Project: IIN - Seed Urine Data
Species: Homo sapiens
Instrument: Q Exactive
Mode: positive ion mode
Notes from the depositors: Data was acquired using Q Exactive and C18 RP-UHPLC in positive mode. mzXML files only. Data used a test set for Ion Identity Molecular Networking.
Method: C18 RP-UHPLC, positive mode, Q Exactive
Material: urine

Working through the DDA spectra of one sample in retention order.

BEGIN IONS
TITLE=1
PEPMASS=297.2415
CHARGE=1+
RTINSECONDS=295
55.055 211 C4H7+
67.055 631 C5H7+
69.070 389 C5H9+
79.054 232 C6H7+
81.070 999 C6H9+
83.086 214 C6H11+
93.070 320 C7H9+
95.085 788 C7H11+
97.101 310 C7H13+
107.086 389 C8H11+
109.101 473 C8H13+
119.086 114 C9H11+
121.101 329 C9H13+
123.117 293 C9H15+
125.096 340 C8H13O+
135.116 307 C10H15+
137.132 227 C10H17+
173.133 158
189.112 174
243.211 133 C18H27+ (loss of 3 H2O)
261.222 254 C18H29O+ (loss of 2 H2O)
279.231 835 C18H31O2+ (loss of H2O)
END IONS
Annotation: Composition C18H33O3+; not identified further. (p = 1.00)

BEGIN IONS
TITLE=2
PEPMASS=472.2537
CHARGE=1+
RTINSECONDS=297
57.070 118 C4H9+
81.070 27
85.028 69 C4H5O2+
97.028 23
107.049 796 C7H7O+
113.024 20
141.018 72 C6H5O4+
149.060 891 C9H9O2+
150.063 54
159.029 28
167.070 999 C9H11O3+
168.073 49
219.174 70 C15H23O+
223.132 99 C13H19O3+
296.222 150 C17H30NO3+
356.266 20
357.271 117
358.273 29
381.156 20
431.278 47
END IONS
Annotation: Ion C23H38NO9+, likely [M+NH4]+ of C23H34O9; structure open. (p = 0.91).
Structure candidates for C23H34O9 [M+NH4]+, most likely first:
- CC(C)(C)c1cc(CCC(=O)OC2OC(C(=O)O)C(O)C(O)C2O)cc(C(C)(C)C)c1O (in silico), p=19%
- other, p=81%

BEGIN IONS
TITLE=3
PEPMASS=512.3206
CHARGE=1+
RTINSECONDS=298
76.040 592
81.070 72 C6H9+
93.070 75 C7H9+
95.086 97 C7H11+
107.086 76 C8H11+
109.101 97 C8H13+
114.066 129
133.101 237 C10H13+
135.116 101 C10H15+
141.018 310 C6H5O4+
147.117 124 C11H15+
161.132 67 C12H17+
173.132 174 C13H17+
201.165 67
227.180 101 C17H23+
255.211 71 C19H27+
257.226 77 C19H29+
283.241 956 C21H31+
301.219 115
301.251 999 C21H33O+
319.262 127 C21H35O2+
337.234 77
END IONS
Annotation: Composition C27H46NO8+; not identified further. Class: Steroids and steroid derivatives. (p = 0.97)

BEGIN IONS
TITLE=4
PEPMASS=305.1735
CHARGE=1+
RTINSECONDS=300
55.055 30
81.070 83 C6H9+
83.085 43 C6H11+
93.070 42 C7H9+
95.085 114 C7H11+
105.070 32
109.101 125 C8H13+
135.081 72 C9H11O+
149.096 41 C10H13O+
151.075 999 C9H11O2+
163.075 44 C10H11O2+
175.075 94 C11H11O2+
177.091 341 C11H13O2+
189.091 98 C12H13O2+
191.106 124 C12H15O2+
193.086 33
203.106 32
240.909 33
259.132 32
269.152 45 C18H21O2+ (loss of 2 H2O)
287.163 202 C18H23O3+ (loss of H2O)
305.174 310 C18H25O4+ precursor
END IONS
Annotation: Composition C18H25O4+; not identified further. (p = 1.00)

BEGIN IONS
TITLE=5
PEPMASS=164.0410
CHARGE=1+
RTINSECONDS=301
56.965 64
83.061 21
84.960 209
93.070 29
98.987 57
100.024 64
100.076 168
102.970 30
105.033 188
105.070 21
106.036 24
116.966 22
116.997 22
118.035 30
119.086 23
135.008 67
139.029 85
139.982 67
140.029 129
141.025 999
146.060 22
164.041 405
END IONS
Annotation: Unassigned.

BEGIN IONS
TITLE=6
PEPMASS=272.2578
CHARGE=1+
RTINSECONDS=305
86.060 89 C4H8NO+
100.076 210 C5H10NO+
254.248 999 C16H32NO+ (loss of H2O)
255.250 64
272.258 379 C16H34NO2+ precursor
END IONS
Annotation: Ion C16H34NO2+, likely [M+H]+ of C16H33NO2; structure open. (p = 0.81).
Structure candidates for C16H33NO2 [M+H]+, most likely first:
- CCCCCCCCCCCCN1CCOC(O)C1 (in silico), p=11%
- other, p=89%

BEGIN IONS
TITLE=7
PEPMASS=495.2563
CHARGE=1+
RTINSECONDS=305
55.054 27
81.070 46 C6H9+
93.070 24
95.086 28
123.116 26
199.021 126 C6H8NaO6+
217.033 43
261.006 28
319.224 999 C18H32NaO3+
320.226 111
495.258 137 C24H40NaO9+ precursor
END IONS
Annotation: Ion C24H40NaO9+, likely [M+Na]+ of C24H40O9; structure open. (p = 0.96)

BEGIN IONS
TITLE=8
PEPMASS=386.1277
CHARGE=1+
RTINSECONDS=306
55.055 19 C4H7+
81.070 66 C6H9+
83.085 18
85.065 19 C5H9O+
95.085 66 C7H11+
106.065 29 C7H8N+
107.086 23 C8H11+
108.044 31 C6H6NO+
109.101 99 C8H13+
121.101 25 C9H13+
122.027 34 C3H8NO2S+
125.058 23
135.117 19 C10H15+
147.117 21 C11H15+
156.011 88 C6H6NO2S+
229.108 455 C12H13N4O+
230.115 196 C12H14N4O+•
231.124 208 C12H15N4O+
293.072 21
320.150 60 C18H18N5O+ (loss of H2O2S)
369.243 33
386.128 999 C18H20N5O3S+ precursor
END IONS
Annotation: Ion C18H20N5O3S+, likely [M+H]+ of C18H19N5O3S; structure open. (p = 0.94).
Structure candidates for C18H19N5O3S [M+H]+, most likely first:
- Nc1ccc(S(=O)(=O)Nc2nc3ccccc3nc2N2CCOCC2)cc1, p=16%
- other, p=84%

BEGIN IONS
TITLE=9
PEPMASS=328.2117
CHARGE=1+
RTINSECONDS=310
79.054 79 C6H7+
81.070 286 C6H9+
83.086 87 C6H11+
84.044 316 C4H6NO+
85.028 104 C4H5O2+
93.070 53 C7H9+
95.085 117 C7H11+
97.065 93 C6H9O+
98.984 247
102.055 237 C4H8NO2+
107.085 79 C8H11+
121.101 119 C9H13+
130.050 885 C5H8NO3+
148.061 999 C5H10NO4+
159.014 58
163.148 99 C12H19+
167.924 60
202.109 72
209.117 322 C12H17O3+
273.186 97
275.201 79
328.213 111 C17H30NO5+ precursor
END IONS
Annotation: Composition C17H30NO5+; not identified further. Class: Carboxylic acids and derivatives. (p = 0.99)

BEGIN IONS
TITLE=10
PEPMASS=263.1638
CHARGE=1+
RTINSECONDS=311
69.070 114 C5H9+
83.086 40
121.028 551 C7H5O2+
125.132 39
139.039 999 C7H7O3+
140.042 25
END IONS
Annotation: Composition C16H23O3+; not identified further. (p = 1.00)

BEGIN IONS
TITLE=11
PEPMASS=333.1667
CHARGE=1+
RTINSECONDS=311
95.085 91 C7H11+
121.101 90 C9H13+
149.060 999 C9H9O2+
150.064 96
171.116 87 C13H15+
273.221 111
291.118 72
333.167 940 C17H26NaO5+ precursor
END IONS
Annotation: Composition C17H26NaO5+; not identified further. Another ion of the same compound would help confirm this. (p = 0.94)

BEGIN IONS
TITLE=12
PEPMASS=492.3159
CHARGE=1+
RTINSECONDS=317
67.055 157 C5H7+
69.070 332 C5H9+
81.070 420 C6H9+
83.086 279 C6H11+
95.086 369 C7H11+
97.101 468 C7H13+
109.101 115 C8H13+
111.117 116 C8H15+
119.085 122 C9H11+
121.101 155 C9H13+
123.116 98 C9H15+
125.133 86 C9H17+
133.100 76 C10H13+
141.018 380 C6H5O4+
147.117 165 C11H15+
163.148 96 C12H19+
215.959 84
245.227 555 C18H29+
263.237 999 C18H31O+
281.245 579
299.218 83
425.986 77
END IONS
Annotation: Ion C24H46NO9+, likely [M+NH4]+ of C24H42O9; structure open. Class: Fatty Acyls. (p = 0.92).
Structure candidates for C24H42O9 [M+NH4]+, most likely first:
- CCCCCCC(CC=CCCCCCCCC(=O)O)OC1OC(C(=O)O)C(O)C(O)C1O (in silico), p=8%
- CCCCCCCCC=CC(CCCCCCC(=O)O)OC1OC(C(=O)O)C(O)C(O)C1O (in silico), p=3%
- other, p=89%

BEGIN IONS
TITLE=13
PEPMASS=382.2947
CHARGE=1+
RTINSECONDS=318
55.055 27
60.081 249 C3H10N+
67.054 26
69.070 583 C5H9+
81.070 74 C6H9+
83.086 75 C6H11+
85.028 999 C4H5O2+
95.085 78 C7H11+
97.101 61 C7H13+
107.085 24
109.101 227 C8H13+
121.101 22
123.117 260 C9H15+
135.116 23
139.111 68 C9H15O+
144.102 65 C7H14NO2+
147.116 55 C11H15+
153.128 56 C10H17O+
177.165 20
203.180 26
255.159 52 C14H23O4+
382.295 961 C22H40NO4+ precursor
END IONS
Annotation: Composition C22H40NO4+; not identified further. (p = 1.00)

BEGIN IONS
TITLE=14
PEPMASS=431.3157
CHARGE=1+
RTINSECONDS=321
81.070 63 C6H9+
83.085 29
95.085 162 C7H11+
97.065 147 C6H9O+
107.085 117 C8H11+
109.101 276 C8H13+
119.085 29
121.101 60 C9H13+
123.080 32
123.117 53 C9H15+
129.055 35
133.065 999 C9H9O+
135.117 57 C10H15+
137.096 44 C9H13O+
145.101 38
177.128 58 C12H17O+
191.179 199 C14H23+
192.181 33
219.175 114 C15H23O+
377.283 40 C27H37O+ (loss of 3 H2O)
395.294 164 C27H39O2+ (loss of 2 H2O)
431.315 61 C27H43O4+ precursor
END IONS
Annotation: Composition C27H43O4+; not identified further. (p = 0.93)

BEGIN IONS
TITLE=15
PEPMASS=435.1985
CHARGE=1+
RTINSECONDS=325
60.007 36
80.869 41
81.070 72 C6H9+
121.010 42
137.047 46
150.880 68
181.011 186 C6H6NaO5+
199.021 730 C6H8NaO6+
259.166 999 C15H24NaO2+
260.169 58
261.999 48
382.898 52
435.198 93 C21H32NaO8+ precursor
END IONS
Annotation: Ion C21H32NaO8+, likely [M+Na]+ of C21H32O8; structure open. (p = 0.96)

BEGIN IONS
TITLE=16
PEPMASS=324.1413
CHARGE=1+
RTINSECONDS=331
51.894 29
57.070 48 C4H9+
66.946 32
81.059 33
81.070 192 C6H9+
88.882 36
95.085 46 C7H11+
115.039 87 C5H7O3+
123.117 582 C9H15+
155.032 999 C5H8NaO4+
175.912 40
222.900 44
277.140 579
308.256 41
324.142 230 C14H23NNaO6+ precursor
END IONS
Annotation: Ion C14H23NNaO6+, likely [M+Na]+ of C14H23NO6; structure open. Class: Fatty Acyls. (p = 0.95)

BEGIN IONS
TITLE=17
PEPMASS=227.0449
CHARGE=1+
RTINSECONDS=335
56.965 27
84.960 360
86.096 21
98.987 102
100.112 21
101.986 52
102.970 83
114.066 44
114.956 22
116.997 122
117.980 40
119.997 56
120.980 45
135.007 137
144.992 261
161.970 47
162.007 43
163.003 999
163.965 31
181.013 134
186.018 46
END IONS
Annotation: Unassigned.

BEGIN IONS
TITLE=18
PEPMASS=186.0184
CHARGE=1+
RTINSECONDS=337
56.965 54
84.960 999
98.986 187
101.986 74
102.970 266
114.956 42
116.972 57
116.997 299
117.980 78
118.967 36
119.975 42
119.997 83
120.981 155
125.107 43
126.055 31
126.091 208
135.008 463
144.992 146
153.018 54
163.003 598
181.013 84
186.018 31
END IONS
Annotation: No confident match or formula.

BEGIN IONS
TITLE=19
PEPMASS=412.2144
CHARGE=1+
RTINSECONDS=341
63.894 32
67.054 43 C5H7+
76.021 56 C2H6NS+
79.054 41 C6H7+
81.070 38
91.054 63 C7H7+
105.070 65 C8H9+
118.032 53 C4H8NOS+
119.085 144 C9H11+
121.065 47 C8H9O+
122.027 999 C3H8NO2S+
130.050 72 C5H8NO3+
133.065 38
133.101 84 C10H13+
135.117 39
143.897 38
146.026 62 C5H8NO2S+
164.038 460 C5H10NO3S+
189.164 62 C14H21+
END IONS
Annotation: Ion C21H34NO5S+, likely [M+H]+ of C21H33NO5S; structure open. Class: Carboxylic acids and derivatives. (p = 0.92).
Structure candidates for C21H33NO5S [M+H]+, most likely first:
- CCCCCCCC=CC=CC=CC(CC(=O)O)SCC(NC(C)=O)C(=O)O (in silico), p=14%
- CCCCCC=CC=CC=CC(CCCC(=O)O)SCC(NC(C)=O)C(=O)O (in silico), p=3%
- other, p=83%

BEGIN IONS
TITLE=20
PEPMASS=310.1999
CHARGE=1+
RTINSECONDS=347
52.055 60
56.931 60
58.030 55
60.081 72 C3H10N+
81.070 137 C6H9+
85.029 999 C4H5O2+
148.072 78
199.005 75
310.201 393 C17H28NO4+ precursor
END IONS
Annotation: Composition C17H28NO4+; not identified further. (p = 1.00)
